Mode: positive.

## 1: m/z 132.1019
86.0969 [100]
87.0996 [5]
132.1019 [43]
Ion C6H14NO2+, likely [M+H]+ of C6H13NO2; structure open. RT = 0.4 min.
Ranked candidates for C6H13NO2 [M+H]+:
2-(propylamino)propanoic acid, CCCNC(C)C(=O)O, p=10%
Leucine, CC(C)CC(N)C(=O)O, p=9%
something else, p=81%
Fragment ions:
86.0969 C5H12N+
132.1019 C6H14NO2+ precursor

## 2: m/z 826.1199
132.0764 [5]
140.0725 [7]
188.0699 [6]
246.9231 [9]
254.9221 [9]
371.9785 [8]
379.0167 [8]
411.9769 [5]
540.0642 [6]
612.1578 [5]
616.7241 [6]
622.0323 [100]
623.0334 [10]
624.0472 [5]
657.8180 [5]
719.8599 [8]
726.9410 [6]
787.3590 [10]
Not annotated. RT = 1.3 min

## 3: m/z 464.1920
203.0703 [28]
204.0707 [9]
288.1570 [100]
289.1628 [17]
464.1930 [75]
Ion C23H30NO9+, likely [M+H]+ of C23H29NO9; structure open. RT = 3.0 min.
Ranked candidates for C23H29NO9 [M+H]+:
COc1cc(C=CC=CC(=O)N2CCCCC2)ccc1OC1OC(C(=O)O)C(O)C(O)C1O (in silico), p=20%
something else, p=80%
Fragment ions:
203.0703 C12H11O3+
288.1570 C17H22NO3+
464.1930 C23H30NO9+ precursor

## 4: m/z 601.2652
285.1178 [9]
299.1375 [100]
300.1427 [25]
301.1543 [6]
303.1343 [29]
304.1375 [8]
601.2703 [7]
Ion C33H37N4O7+, likely [M+H]+ of C33H36N4O7; structure open. RT = 3.6 min.
Fragment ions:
285.1178 C11H17N4O5+
299.1375 C17H19N2O3+

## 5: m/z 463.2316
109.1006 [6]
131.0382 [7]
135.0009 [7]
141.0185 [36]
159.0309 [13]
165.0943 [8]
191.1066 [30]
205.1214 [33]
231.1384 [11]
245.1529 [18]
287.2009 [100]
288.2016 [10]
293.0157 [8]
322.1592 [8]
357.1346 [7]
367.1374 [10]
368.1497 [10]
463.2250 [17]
The ion is C25H35O8+. RT = 3.8 min.
Fragment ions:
109.1006 C8H13+
141.0185 C6H5O4+
191.1066 C12H15O2+
205.1214 C13H17O2+
231.1384 C15H19O2+
245.1529 C16H21O2+
287.2009 C19H27O2+
367.1374 C18H23O8+

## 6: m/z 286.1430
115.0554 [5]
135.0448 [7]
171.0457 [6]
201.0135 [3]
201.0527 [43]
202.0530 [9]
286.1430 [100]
The ion is C17H20NO3+. RT = 3.9 min.
Fragment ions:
115.0554 C9H7+
135.0448 C8H7O2+
201.0527 C12H9O3+
286.1430 C17H20NO3+ precursor

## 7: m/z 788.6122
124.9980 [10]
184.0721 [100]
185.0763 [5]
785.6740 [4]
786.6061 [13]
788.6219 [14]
Fragments are those of a phosphatidylcholine. Mass fits PC 36:1, C44H86NO8P, as [M+H]+. RT = 5.0 min.
Fragment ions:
124.9980 C2H6O4P+
184.0721 C5H15NO4P+
788.6219 C44H87NO8P+ precursor

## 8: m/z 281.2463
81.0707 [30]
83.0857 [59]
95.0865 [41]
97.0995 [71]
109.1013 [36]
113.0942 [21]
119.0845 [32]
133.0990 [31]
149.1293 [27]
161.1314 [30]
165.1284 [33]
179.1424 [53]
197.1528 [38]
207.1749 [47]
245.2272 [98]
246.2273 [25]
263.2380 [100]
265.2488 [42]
The ion is C18H33O2+. RT = 5.3 min.
Fragment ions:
81.0707 C6H9+
83.0857 C6H11+
95.0865 C7H11+
97.0995 C7H13+
109.1013 C8H13+
113.0942 C7H13O+
119.0845 C9H11+
133.0990 C10H13+
165.1284 C11H17O+
179.1424 C12H19O+
197.1528 C12H21O2+
207.1749 C14H23O+
245.2272 C18H29+
263.2380 C18H31O+

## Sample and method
Organism: Homo sapiens
Instrument: maXis
Data set: DrugMetabolism
